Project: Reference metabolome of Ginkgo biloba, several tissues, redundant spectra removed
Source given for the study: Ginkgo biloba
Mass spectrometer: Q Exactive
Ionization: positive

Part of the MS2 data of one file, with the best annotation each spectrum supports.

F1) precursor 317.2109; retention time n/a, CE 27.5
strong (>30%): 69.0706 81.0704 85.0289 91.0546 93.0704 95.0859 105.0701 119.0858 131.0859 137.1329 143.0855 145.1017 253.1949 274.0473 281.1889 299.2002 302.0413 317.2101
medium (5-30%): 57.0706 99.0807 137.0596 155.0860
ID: Ion formula C20H29O3+; adduct and structure open.
Fragment ions: 317.2101: C20H29O3+ (precursor); 299.2002: C20H27O2+ loss of H2O; 253.1949: C19H25+ loss of CH2O2 + H2O; 155.0860: C12H11+ loss of C8H18O3; 145.1017: C11H13+ loss of C9H16O3; 143.0855: C11H11+ loss of C9H18O3; 137.1329: C10H17+ loss of C10H12O3; 137.0596: C8H9O2+ loss of C12H20O; 131.0859: C10H11+ loss of C10H18O3; 119.0858: C9H11+ loss of C11H18O3; 105.0701: C8H9+; 99.0807: C6H11O+; 95.0859: C7H11+; 93.0704: C7H9+; 91.0546: C7H7+; 85.0289: C4H5O2+; 81.0704: C6H9+; 69.0706: C5H9+; 57.0706: C4H9+

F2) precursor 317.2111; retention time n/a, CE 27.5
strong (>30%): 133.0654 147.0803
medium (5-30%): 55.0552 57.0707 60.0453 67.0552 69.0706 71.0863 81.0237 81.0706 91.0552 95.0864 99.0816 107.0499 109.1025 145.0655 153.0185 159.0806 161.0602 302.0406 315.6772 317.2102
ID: Ion formula C20H29O3+; adduct and structure open.
Fragment ions: 317.2102: C20H29O3+ (precursor); 161.0602: C10H9O2+ loss of C10H20O; 159.0806: C11H11O+ loss of C9H18O2; 147.0803: C10H11O+ loss of C10H18O2; 145.0655: C10H9O+ loss of C10H20O2; 133.0654: C9H9O+ loss of C11H20O2; 107.0499: C7H7O+; 95.0864: C7H11+; 91.0552: C7H7+; 81.0706: C6H9+; 71.0863: C5H11+; 69.0706: C5H9+; 67.0552: C5H7+; 57.0707: C4H9+; 55.0552: C4H7+
Structure candidates for C20H28O3 [M+H]+, most likely first: 15-deoxy-PGJ2, CCCCCC=CC=C1C(=O)C=CC1CC=CCCCC(=O)O 41%; CC12CCC3c4ccc(O)cc4CCC3C1C(CCO)CC2O 3%; not listed 56%

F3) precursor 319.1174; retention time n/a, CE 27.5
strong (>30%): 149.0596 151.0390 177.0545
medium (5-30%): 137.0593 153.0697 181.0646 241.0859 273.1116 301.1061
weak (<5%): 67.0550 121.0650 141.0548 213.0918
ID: Ion C17H19O6+, likely [M+H]+ of C17H18O6; structure open.
Fragment ions: 273.1116: C16H17O4+ loss of CH2O2; 241.0859: C15H13O3+ loss of C2H6O3; 213.0918: C14H13O2+ loss of C3H6O4; 181.0646: C13H9O+ loss of C4H10O5; 177.0545: C10H9O3+ loss of C7H10O3; 153.0697: C12H9+ loss of C5H10O6; 151.0390: C8H7O3+ loss of C9H12O3; 149.0596: C9H9O2+ loss of C8H10O4; 141.0548: C7H9O3+ loss of C10H10O3; 137.0593: C8H9O2+ loss of C9H10O4; 121.0650: C8H9O+ loss of C9H10O5; 67.0550: C5H7+
Structure candidates for C17H18O6 [M+H]+, most likely first: COc1cc(C(=O)C(CO)c2ccc(O)c(OC)c2)ccc1O 41%; Erone, COc1cc(C(=O)C(CO)Oc2ccccc2OC)ccc1O 18%; COc1ccc(C(=O)C(O)Cc2ccc(O)c(OC)c2)c(O)c1 7%; COc1ccc(O)c(C(=O)C(CO)c2ccc(OC)c(O)c2)c1 4%; not listed 30%
